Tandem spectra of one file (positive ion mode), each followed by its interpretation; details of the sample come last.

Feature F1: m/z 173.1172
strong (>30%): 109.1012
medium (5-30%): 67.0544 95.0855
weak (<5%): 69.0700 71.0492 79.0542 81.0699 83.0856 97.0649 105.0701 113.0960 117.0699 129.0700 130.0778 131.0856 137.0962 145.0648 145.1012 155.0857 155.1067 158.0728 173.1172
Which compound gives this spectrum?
The ion is C9H17O3+. Confidence 1.00. tR 600 s.
Fragment ions: m/z 67.0544 C5H7+; m/z 95.0855 C7H11+; m/z 109.1012 C8H13+; m/z 137.0962 C9H13O+; m/z 173.1172 C9H17O3+ (precursor)

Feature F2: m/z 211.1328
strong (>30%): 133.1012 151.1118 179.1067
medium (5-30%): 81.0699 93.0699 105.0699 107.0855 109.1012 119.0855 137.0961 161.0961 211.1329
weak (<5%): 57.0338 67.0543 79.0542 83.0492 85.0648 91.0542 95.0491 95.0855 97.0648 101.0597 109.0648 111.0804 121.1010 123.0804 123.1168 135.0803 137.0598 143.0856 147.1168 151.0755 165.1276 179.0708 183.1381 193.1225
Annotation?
Level 3: related to the [M+H]+ ion of Methyl jasmonate, CCC=CCC1C(=O)CCC1CC(=O)OC, with -CH2 (-14.0157 Da). Likely C12H18O3, observed as [M+H]+. Likely change: one CH2 fewer (demethylated form or lower homolog). Treat the relationship as a lead only. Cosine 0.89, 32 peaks. tR 601 s.
Fragment ions: m/z 57.0338 C3H5O+; m/z 67.0543 C5H7+; m/z 79.0542 C6H7+; m/z 81.0699 C6H9+; m/z 83.0492 C5H7O+; m/z 85.0648 C5H9O+; m/z 91.0542 C7H7+; m/z 93.0699 C7H9+; m/z 95.0491 C6H7O+; m/z 95.0855 C7H11+; m/z 97.0648 C6H9O+; m/z 105.0699 C8H9+; m/z 107.0855 C8H11+; m/z 109.0648 C7H9O+; m/z 109.1012 C8H13+; m/z 111.0804 C7H11O+; m/z 119.0855 C9H11+; m/z 121.1010 C9H13+; m/z 123.0804 C8H11O+; m/z 123.1168 C9H15+; m/z 133.1012 C10H13+; m/z 135.0803 C9H11O+; m/z 137.0598 C8H9O2+; m/z 137.0961 C9H13O+; m/z 147.1168 C11H15+; m/z 151.0755 C9H11O2+; m/z 151.1118 C10H15O+; m/z 161.0961 C11H13O+; m/z 165.1276 C11H17O+; m/z 179.1067 C11H15O2+; m/z 193.1225 C12H17O2+; m/z 211.1329 C12H19O3+ (precursor)

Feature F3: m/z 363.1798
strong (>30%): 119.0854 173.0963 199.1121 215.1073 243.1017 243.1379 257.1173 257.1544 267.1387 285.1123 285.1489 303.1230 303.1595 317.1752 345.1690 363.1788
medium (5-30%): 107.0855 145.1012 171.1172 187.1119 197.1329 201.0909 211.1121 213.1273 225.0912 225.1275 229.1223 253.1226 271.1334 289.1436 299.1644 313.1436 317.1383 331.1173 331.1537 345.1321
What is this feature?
Likely formula C20H26O6 ([M+H]+, ion C20H27O6+). Confidence 0.83. tR 601 s.
Fragment ions: m/z 107.0855 C8H11+; m/z 119.0854 C9H11+; m/z 145.1012 C11H13+; m/z 171.1172 C13H15+; m/z 173.0963 C12H13O+; m/z 187.1119 C13H15O+; m/z 197.1329 C15H17+; m/z 199.1121 C14H15O+; m/z 201.0909 C13H13O2+; m/z 211.1121 C15H15O+; m/z 213.1273 C15H17O+; m/z 215.1073 C14H15O2+; m/z 225.1275 C16H17O+; m/z 229.1223 C15H17O2+; m/z 243.1017 C15H15O3+; m/z 243.1379 C16H19O2+; m/z 253.1226 C17H17O2+; m/z 257.1173 C16H17O3+; m/z 257.1544 C17H21O2+; m/z 267.1387 C18H19O2+; m/z 271.1334 C17H19O3+; m/z 285.1123 C17H17O4+; m/z 285.1489 C18H21O3+; m/z 289.1436 C17H21O4+; m/z 299.1644 C19H23O3+; m/z 303.1230 C17H19O5+; m/z 303.1595 C18H23O4+; m/z 313.1436 C19H21O4+; m/z 317.1383 C18H21O5+; m/z 317.1752 C19H25O4+; m/z 331.1537 C19H23O5+; m/z 345.1690 C20H25O5+; m/z 363.1788 C20H27O6+ (precursor)

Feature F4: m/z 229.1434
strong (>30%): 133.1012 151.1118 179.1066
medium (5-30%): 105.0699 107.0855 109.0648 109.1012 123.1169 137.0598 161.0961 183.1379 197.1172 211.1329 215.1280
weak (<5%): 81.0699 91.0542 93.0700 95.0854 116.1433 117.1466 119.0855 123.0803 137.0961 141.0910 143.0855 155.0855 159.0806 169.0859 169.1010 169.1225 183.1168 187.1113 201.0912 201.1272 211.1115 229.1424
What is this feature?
Likely formula C12H20O4 ([M+H]+, ion C12H21O4+). Confidence 0.97. tR 602 s.
Fragment ions: m/z 91.0542 C7H7+; m/z 105.0699 C8H9+; m/z 107.0855 C8H11+; m/z 109.0648 C7H9O+; m/z 109.1012 C8H13+; m/z 119.0855 C9H11+; m/z 123.1169 C9H15+; m/z 133.1012 C10H13+; m/z 151.1118 C10H15O+; m/z 161.0961 C11H13O+; m/z 179.1066 C11H15O2+; m/z 183.1379 C11H19O2+; m/z 197.1172 C11H17O3+; m/z 211.1329 C12H19O3+; m/z 215.1280 C11H19O4+; m/z 229.1424 C12H21O4+ (precursor)

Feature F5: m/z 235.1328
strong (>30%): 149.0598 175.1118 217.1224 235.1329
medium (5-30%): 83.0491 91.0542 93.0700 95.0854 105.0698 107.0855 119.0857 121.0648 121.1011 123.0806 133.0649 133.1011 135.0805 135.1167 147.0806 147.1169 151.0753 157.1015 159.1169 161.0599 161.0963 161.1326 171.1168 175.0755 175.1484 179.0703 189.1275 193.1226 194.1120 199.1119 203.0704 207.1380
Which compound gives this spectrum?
The ion is C14H19O3+. Confidence 1.00. tR 603 s.
Fragment ions: m/z 83.0491 C5H7O+; m/z 91.0542 C7H7+; m/z 93.0700 C7H9+; m/z 95.0854 C7H11+; m/z 105.0698 C8H9+; m/z 107.0855 C8H11+; m/z 119.0857 C9H11+; m/z 121.0648 C8H9O+; m/z 121.1011 C9H13+; m/z 123.0806 C8H11O+; m/z 133.0649 C9H9O+; m/z 133.1011 C10H13+; m/z 135.0805 C9H11O+; m/z 135.1167 C10H15+; m/z 147.0806 C10H11O+; m/z 147.1169 C11H15+; m/z 149.0598 C9H9O2+; m/z 151.0753 C9H11O2+; m/z 157.1015 C12H13+; m/z 159.1169 C12H15+; m/z 161.0599 C10H9O2+; m/z 161.0963 C11H13O+; m/z 161.1326 C12H17+; m/z 171.1168 C13H15+; m/z 175.0755 C11H11O2+; m/z 175.1118 C12H15O+; m/z 179.0703 C10H11O3+; m/z 189.1275 C13H17O+; m/z 193.1226 C12H17O2+; m/z 199.1119 C14H15O+; m/z 207.1380 C13H19O2+; m/z 217.1224 C14H17O2+; m/z 235.1329 C14H19O3+ (precursor)

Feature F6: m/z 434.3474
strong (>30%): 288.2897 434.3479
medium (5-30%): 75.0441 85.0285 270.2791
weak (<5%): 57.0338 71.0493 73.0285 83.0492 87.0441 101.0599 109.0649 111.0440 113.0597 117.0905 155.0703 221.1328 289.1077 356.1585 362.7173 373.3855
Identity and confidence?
The ion is C23H48NO6+. Confidence 0.96. tR 603 s.
Fragment ions: m/z 73.0285 C3H5O2+; m/z 75.0441 C3H7O2+; m/z 85.0285 C4H5O2+; m/z 87.0441 C4H7O2+; m/z 270.2791 C17H36NO+; m/z 288.2897 C17H38NO2+; m/z 434.3479 C23H48NO6+ (precursor)

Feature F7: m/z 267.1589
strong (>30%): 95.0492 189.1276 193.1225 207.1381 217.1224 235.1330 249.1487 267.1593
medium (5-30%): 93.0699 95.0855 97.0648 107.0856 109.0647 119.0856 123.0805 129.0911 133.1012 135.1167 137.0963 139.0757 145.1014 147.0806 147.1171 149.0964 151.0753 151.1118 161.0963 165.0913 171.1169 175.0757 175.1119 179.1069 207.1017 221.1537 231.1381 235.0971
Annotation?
The ion is C15H23O4+. Confidence 1.00. tR 604 s.
Fragment ions: m/z 93.0699 C7H9+; m/z 95.0492 C6H7O+; m/z 95.0855 C7H11+; m/z 97.0648 C6H9O+; m/z 107.0856 C8H11+; m/z 109.0647 C7H9O+; m/z 119.0856 C9H11+; m/z 123.0805 C8H11O+; m/z 129.0911 C7H13O2+; m/z 133.1012 C10H13+; m/z 135.1167 C10H15+; m/z 137.0963 C9H13O+; m/z 139.0757 C8H11O2+; m/z 145.1014 C11H13+; m/z 147.0806 C10H11O+; m/z 147.1171 C11H15+; m/z 149.0964 C10H13O+; m/z 151.0753 C9H11O2+; m/z 151.1118 C10H15O+; m/z 161.0963 C11H13O+; m/z 165.0913 C10H13O2+; m/z 171.1169 C13H15+; m/z 175.1119 C12H15O+; m/z 179.1069 C11H15O2+; m/z 189.1276 C13H17O+; m/z 193.1225 C12H17O2+; m/z 207.1017 C12H15O3+; m/z 207.1381 C13H19O2+; m/z 217.1224 C14H17O2+; m/z 221.1537 C14H21O2+; m/z 231.1381 C15H19O2+; m/z 235.1330 C14H19O3+; m/z 249.1487 C15H21O3+; m/z 267.1593 C15H23O4+ (precursor)

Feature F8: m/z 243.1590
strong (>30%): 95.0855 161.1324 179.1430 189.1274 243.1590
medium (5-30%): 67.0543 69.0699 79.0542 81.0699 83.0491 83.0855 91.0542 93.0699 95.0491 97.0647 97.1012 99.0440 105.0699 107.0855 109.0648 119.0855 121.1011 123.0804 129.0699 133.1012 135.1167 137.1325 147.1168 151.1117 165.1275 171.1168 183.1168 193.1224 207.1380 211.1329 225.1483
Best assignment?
The ion is C13H23O4+. Class: Fatty Acyls. Confidence 1.00. tR 605 s.
Fragment ions: m/z 67.0543 C5H7+; m/z 69.0699 C5H9+; m/z 79.0542 C6H7+; m/z 81.0699 C6H9+; m/z 83.0491 C5H7O+; m/z 83.0855 C6H11+; m/z 91.0542 C7H7+; m/z 93.0699 C7H9+; m/z 95.0491 C6H7O+; m/z 95.0855 C7H11+; m/z 97.0647 C6H9O+; m/z 97.1012 C7H13+; m/z 99.0440 C5H7O2+; m/z 105.0699 C8H9+; m/z 107.0855 C8H11+; m/z 109.0648 C7H9O+; m/z 119.0855 C9H11+; m/z 121.1011 C9H13+; m/z 123.0804 C8H11O+; m/z 129.0699 C10H9+; m/z 133.1012 C10H13+; m/z 135.1167 C10H15+; m/z 137.1325 C10H17+; m/z 147.1168 C11H15+; m/z 151.1117 C10H15O+; m/z 161.1324 C12H17+; m/z 165.1275 C11H17O+; m/z 171.1168 C13H15+; m/z 179.1430 C12H19O+; m/z 189.1274 C13H17O+; m/z 193.1224 C12H17O2+; m/z 207.1380 C13H19O2+; m/z 211.1329 C12H19O3+; m/z 225.1483 C13H21O3+; m/z 243.1590 C13H23O4+ (precursor)

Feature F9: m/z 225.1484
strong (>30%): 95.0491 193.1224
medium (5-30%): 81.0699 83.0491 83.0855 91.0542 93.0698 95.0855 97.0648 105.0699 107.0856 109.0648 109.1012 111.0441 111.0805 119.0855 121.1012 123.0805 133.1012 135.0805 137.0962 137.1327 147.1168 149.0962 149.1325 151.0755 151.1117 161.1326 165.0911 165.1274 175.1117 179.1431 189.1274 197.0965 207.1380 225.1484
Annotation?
Likely formula C13H20O3 ([M+H]+, ion C13H21O3+). Confidence 0.79. tR 605 s.
Fragment ions: m/z 81.0699 C6H9+; m/z 83.0491 C5H7O+; m/z 83.0855 C6H11+; m/z 91.0542 C7H7+; m/z 93.0698 C7H9+; m/z 95.0491 C6H7O+; m/z 95.0855 C7H11+; m/z 97.0648 C6H9O+; m/z 105.0699 C8H9+; m/z 107.0856 C8H11+; m/z 109.0648 C7H9O+; m/z 109.1012 C8H13+; m/z 111.0441 C6H7O2+; m/z 111.0805 C7H11O+; m/z 119.0855 C9H11+; m/z 121.1012 C9H13+; m/z 123.0805 C8H11O+; m/z 133.1012 C10H13+; m/z 135.0805 C9H11O+; m/z 137.0962 C9H13O+; m/z 137.1327 C10H17+; m/z 147.1168 C11H15+; m/z 149.0962 C10H13O+; m/z 149.1325 C11H17+; m/z 151.0755 C9H11O2+; m/z 151.1117 C10H15O+; m/z 161.1326 C12H17+; m/z 165.0911 C10H13O2+; m/z 165.1274 C11H17O+; m/z 175.1117 C12H15O+; m/z 179.1431 C12H19O+; m/z 189.1274 C13H17O+; m/z 193.1224 C12H17O2+; m/z 207.1380 C13H19O2+; m/z 225.1484 C13H21O3+ (precursor)

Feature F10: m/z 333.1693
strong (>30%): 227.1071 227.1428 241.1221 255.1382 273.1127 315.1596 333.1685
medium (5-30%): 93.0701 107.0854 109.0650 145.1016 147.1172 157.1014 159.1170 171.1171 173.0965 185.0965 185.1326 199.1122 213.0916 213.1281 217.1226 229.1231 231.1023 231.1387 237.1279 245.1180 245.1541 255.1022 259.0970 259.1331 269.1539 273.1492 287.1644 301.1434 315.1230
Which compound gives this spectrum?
The ion is C19H25O5+. Confidence 1.00. tR 606 s.
Fragment ions: m/z 93.0701 C7H9+; m/z 107.0854 C8H11+; m/z 109.0650 C7H9O+; m/z 145.1016 C11H13+; m/z 147.1172 C11H15+; m/z 157.1014 C12H13+; m/z 159.1170 C12H15+; m/z 171.1171 C13H15+; m/z 173.0965 C12H13O+; m/z 185.0965 C13H13O+; m/z 185.1326 C14H17+; m/z 199.1122 C14H15O+; m/z 213.0916 C14H13O2+; m/z 213.1281 C15H17O+; m/z 217.1226 C14H17O2+; m/z 227.1071 C15H15O2+; m/z 227.1428 C16H19O+; m/z 229.1231 C15H17O2+; m/z 231.1023 C14H15O3+; m/z 231.1387 C15H19O2+; m/z 237.1279 C17H17O+; m/z 241.1221 C16H17O2+; m/z 245.1180 C15H17O3+; m/z 245.1541 C16H21O2+; m/z 255.1022 C16H15O3+; m/z 255.1382 C17H19O2+; m/z 259.0970 C15H15O4+; m/z 259.1331 C16H19O3+; m/z 269.1539 C18H21O2+; m/z 273.1127 C16H17O4+; m/z 273.1492 C17H21O3+; m/z 287.1644 C18H23O3+; m/z 301.1434 C18H21O4+; m/z 315.1596 C19H23O4+; m/z 333.1685 C19H25O5+ (precursor)

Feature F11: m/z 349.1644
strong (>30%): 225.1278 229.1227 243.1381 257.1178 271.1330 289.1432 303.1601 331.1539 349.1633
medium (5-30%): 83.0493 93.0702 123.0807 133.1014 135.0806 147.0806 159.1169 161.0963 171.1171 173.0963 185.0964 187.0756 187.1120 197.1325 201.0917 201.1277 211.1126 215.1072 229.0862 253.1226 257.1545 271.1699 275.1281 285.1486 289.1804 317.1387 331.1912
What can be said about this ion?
The ion is C19H25O6+. Confidence 1.00. tR 608 s.
Fragment ions: m/z 83.0493 C5H7O+; m/z 93.0702 C7H9+; m/z 123.0807 C8H11O+; m/z 133.1014 C10H13+; m/z 135.0806 C9H11O+; m/z 147.0806 C10H11O+; m/z 159.1169 C12H15+; m/z 161.0963 C11H13O+; m/z 171.1171 C13H15+; m/z 173.0963 C12H13O+; m/z 185.0964 C13H13O+; m/z 187.0756 C12H11O2+; m/z 187.1120 C13H15O+; m/z 197.1325 C15H17+; m/z 201.0917 C13H13O2+; m/z 201.1277 C14H17O+; m/z 211.1126 C15H15O+; m/z 215.1072 C14H15O2+; m/z 225.1278 C16H17O+; m/z 229.0862 C14H13O3+; m/z 229.1227 C15H17O2+; m/z 243.1381 C16H19O2+; m/z 253.1226 C17H17O2+; m/z 257.1178 C16H17O3+; m/z 257.1545 C17H21O2+; m/z 271.1330 C17H19O3+; m/z 271.1699 C18H23O2+; m/z 275.1281 C16H19O4+; m/z 285.1486 C18H21O3+; m/z 289.1432 C17H21O4+; m/z 303.1601 C18H23O4+; m/z 317.1387 C18H21O5+; m/z 331.1539 C19H23O5+; m/z 349.1633 C19H25O6+ (precursor)

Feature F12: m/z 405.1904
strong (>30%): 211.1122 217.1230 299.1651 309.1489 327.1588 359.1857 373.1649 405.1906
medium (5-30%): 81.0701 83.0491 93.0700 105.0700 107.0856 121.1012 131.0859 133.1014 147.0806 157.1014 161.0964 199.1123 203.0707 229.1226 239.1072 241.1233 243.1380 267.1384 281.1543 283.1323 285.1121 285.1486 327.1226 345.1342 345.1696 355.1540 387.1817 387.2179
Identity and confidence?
Likely formula C22H28O7 ([M+H]+, ion C22H29O7+). Confidence 0.83. tR 609 s.
Fragment ions: m/z 81.0701 C6H9+; m/z 83.0491 C5H7O+; m/z 93.0700 C7H9+; m/z 105.0700 C8H9+; m/z 107.0856 C8H11+; m/z 121.1012 C9H13+; m/z 131.0859 C10H11+; m/z 133.1014 C10H13+; m/z 147.0806 C10H11O+; m/z 157.1014 C12H13+; m/z 161.0964 C11H13O+; m/z 199.1123 C14H15O+; m/z 203.0707 C12H11O3+; m/z 211.1122 C15H15O+; m/z 217.1230 C14H17O2+; m/z 229.1226 C15H17O2+; m/z 239.1072 C16H15O2+; m/z 241.1233 C16H17O2+; m/z 243.1380 C16H19O2+; m/z 267.1384 C18H19O2+; m/z 281.1543 C19H21O2+; m/z 283.1323 C18H19O3+; m/z 285.1121 C17H17O4+; m/z 285.1486 C18H21O3+; m/z 299.1651 C19H23O3+; m/z 309.1489 C20H21O3+; m/z 327.1226 C19H19O5+; m/z 327.1588 C20H23O4+; m/z 345.1342 C19H21O6+; m/z 345.1696 C20H25O5+; m/z 355.1540 C21H23O5+; m/z 359.1857 C21H27O5+; m/z 373.1649 C21H25O6+; m/z 387.1817 C22H27O6+; m/z 405.1906 C22H29O7+ (precursor)

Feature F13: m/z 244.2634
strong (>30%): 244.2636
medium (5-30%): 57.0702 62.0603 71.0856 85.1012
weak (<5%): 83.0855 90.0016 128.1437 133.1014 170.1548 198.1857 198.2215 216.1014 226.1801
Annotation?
The ion is C15H34NO+. Confidence 1.00. tR 612 s.
Fragment ions: m/z 57.0702 C4H9+; m/z 62.0603 C2H8NO+; m/z 71.0856 C5H11+; m/z 85.1012 C6H13+; m/z 198.2215 C13H28N+; m/z 244.2636 C15H34NO+ (precursor)

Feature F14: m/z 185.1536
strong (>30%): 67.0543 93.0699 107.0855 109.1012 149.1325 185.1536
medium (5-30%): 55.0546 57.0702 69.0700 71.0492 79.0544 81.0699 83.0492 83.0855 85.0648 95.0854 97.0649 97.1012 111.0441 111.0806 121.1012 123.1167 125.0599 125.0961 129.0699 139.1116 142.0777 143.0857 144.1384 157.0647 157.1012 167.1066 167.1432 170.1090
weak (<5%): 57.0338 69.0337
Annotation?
Likely formula C11H20O2 ([M+H]+, ion C11H21O2+). Confidence 0.93. tR 613 s.
Fragment ions: m/z 55.0546 C4H7+; m/z 57.0702 C4H9+; m/z 67.0543 C5H7+; m/z 69.0700 C5H9+; m/z 71.0492 C4H7O+; m/z 79.0544 C6H7+; m/z 81.0699 C6H9+; m/z 83.0492 C5H7O+; m/z 83.0855 C6H11+; m/z 85.0648 C5H9O+; m/z 93.0699 C7H9+; m/z 95.0854 C7H11+; m/z 97.0649 C6H9O+; m/z 97.1012 C7H13+; m/z 107.0855 C8H11+; m/z 109.1012 C8H13+; m/z 111.0806 C7H11O+; m/z 121.1012 C9H13+; m/z 123.1167 C9H15+; m/z 125.0961 C8H13O+; m/z 139.1116 C9H15O+; m/z 149.1325 C11H17+; m/z 167.1432 C11H19O+; m/z 185.1536 C11H21O2+ (precursor)

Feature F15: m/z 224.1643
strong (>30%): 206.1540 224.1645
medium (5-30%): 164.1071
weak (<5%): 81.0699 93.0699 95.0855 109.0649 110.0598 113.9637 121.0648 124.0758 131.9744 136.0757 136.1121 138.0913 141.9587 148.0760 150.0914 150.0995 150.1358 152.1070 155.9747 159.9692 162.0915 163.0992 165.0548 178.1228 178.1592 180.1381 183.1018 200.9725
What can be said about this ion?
Likely formula C13H21NO2 ([M+H]+, ion C13H22NO2+). Confidence 0.86. tR 617 s.
Fragment ions: m/z 93.0699 C7H9+; m/z 136.0757 C8H10NO+; m/z 150.0914 C9H12NO+; m/z 152.1070 C9H14NO+; m/z 164.1071 C10H14NO+; m/z 178.1228 C11H16NO+; m/z 180.1381 C11H18NO+; m/z 206.1540 C13H20NO+; m/z 224.1645 C13H22NO2+ (precursor)

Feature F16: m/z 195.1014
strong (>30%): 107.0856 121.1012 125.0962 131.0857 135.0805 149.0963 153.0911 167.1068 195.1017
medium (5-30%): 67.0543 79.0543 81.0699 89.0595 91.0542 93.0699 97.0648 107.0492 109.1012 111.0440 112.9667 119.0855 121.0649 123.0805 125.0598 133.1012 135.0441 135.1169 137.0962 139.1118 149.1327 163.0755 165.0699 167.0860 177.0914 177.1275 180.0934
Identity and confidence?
The ion is C11H15O3+. Confidence 1.00. tR 620 s.
Fragment ions: m/z 67.0543 C5H7+; m/z 79.0543 C6H7+; m/z 81.0699 C6H9+; m/z 91.0542 C7H7+; m/z 93.0699 C7H9+; m/z 97.0648 C6H9O+; m/z 107.0492 C7H7O+; m/z 107.0856 C8H11+; m/z 109.1012 C8H13+; m/z 111.0440 C6H7O2+; m/z 119.0855 C9H11+; m/z 121.0649 C8H9O+; m/z 121.1012 C9H13+; m/z 123.0805 C8H11O+; m/z 125.0598 C7H9O2+; m/z 125.0962 C8H13O+; m/z 131.0857 C10H11+; m/z 133.1012 C10H13+; m/z 135.0441 C8H7O2+; m/z 135.0805 C9H11O+; m/z 137.0962 C9H13O+; m/z 139.1118 C9H15O+; m/z 149.0963 C10H13O+; m/z 153.0911 C9H13O2+; m/z 163.0755 C10H11O2+; m/z 167.1068 C10H15O2+; m/z 177.0914 C11H13O2+; m/z 195.1017 C11H15O3+ (precursor)

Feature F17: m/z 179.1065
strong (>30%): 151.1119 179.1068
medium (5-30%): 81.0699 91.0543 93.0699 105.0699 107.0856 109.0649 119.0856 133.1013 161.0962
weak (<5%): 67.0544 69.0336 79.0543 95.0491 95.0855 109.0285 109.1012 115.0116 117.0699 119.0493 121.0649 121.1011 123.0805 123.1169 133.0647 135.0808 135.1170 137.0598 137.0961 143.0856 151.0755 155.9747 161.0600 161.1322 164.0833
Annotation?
The ion is C11H15O2+. Confidence 1.00. tR 620 s.
Fragment ions: m/z 67.0544 C5H7+; m/z 79.0543 C6H7+; m/z 81.0699 C6H9+; m/z 91.0543 C7H7+; m/z 93.0699 C7H9+; m/z 95.0491 C6H7O+; m/z 95.0855 C7H11+; m/z 105.0699 C8H9+; m/z 107.0856 C8H11+; m/z 109.0649 C7H9O+; m/z 109.1012 C8H13+; m/z 119.0856 C9H11+; m/z 121.0649 C8H9O+; m/z 123.0805 C8H11O+; m/z 123.1169 C9H15+; m/z 133.1013 C10H13+; m/z 135.0808 C9H11O+; m/z 137.0598 C8H9O2+; m/z 137.0961 C9H13O+; m/z 143.0856 C11H11+; m/z 151.1119 C10H15O+; m/z 161.0962 C11H13O+; m/z 179.1068 C11H15O2+ (precursor)

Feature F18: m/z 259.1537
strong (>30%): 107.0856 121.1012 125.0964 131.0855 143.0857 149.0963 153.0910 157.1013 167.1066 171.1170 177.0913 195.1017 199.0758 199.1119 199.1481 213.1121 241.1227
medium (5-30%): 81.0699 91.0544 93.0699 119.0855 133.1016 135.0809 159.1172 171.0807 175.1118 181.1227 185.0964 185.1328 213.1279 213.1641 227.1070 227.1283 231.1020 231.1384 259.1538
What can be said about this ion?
Likely formula C13H22O5 ([M+H]+, ion C13H23O5+). Confidence 0.96. tR 620 s.
Fragment ions: m/z 81.0699 C6H9+; m/z 91.0544 C7H7+; m/z 93.0699 C7H9+; m/z 107.0856 C8H11+; m/z 119.0855 C9H11+; m/z 121.1012 C9H13+; m/z 125.0964 C8H13O+; m/z 131.0855 C10H11+; m/z 133.1016 C10H13+; m/z 135.0809 C9H11O+; m/z 143.0857 C11H11+; m/z 149.0963 C10H13O+; m/z 153.0910 C9H13O2+; m/z 157.1013 C12H13+; m/z 159.1172 C12H15+; m/z 167.1066 C10H15O2+; m/z 171.0807 C12H11O+; m/z 175.1118 C12H15O+; m/z 177.0913 C11H13O2+; m/z 181.1227 C11H17O2+; m/z 195.1017 C11H15O3+; m/z 213.1121 C11H17O4+; m/z 227.1283 C12H19O4+; m/z 259.1538 C13H23O5+ (precursor)

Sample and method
Listed for the study as a whole: Synechococcus, environmental samples
Instrument: Q Exactive
Study design: Interlaboratory comparison of LC-MS/MS profiling of marine dissolved organic matter and algal extracts. Samples from one lab were run in positive mode with replicate injections.
Preparation in this study: Positive mode LC-MS/MS on a Q Exactive; marine dissolved organic matter and algal extracts.
Sample metadata: method: positive mode MS/MS, Q Exactive
Data set: DOM Interlab-LCMS 2021 - lab22
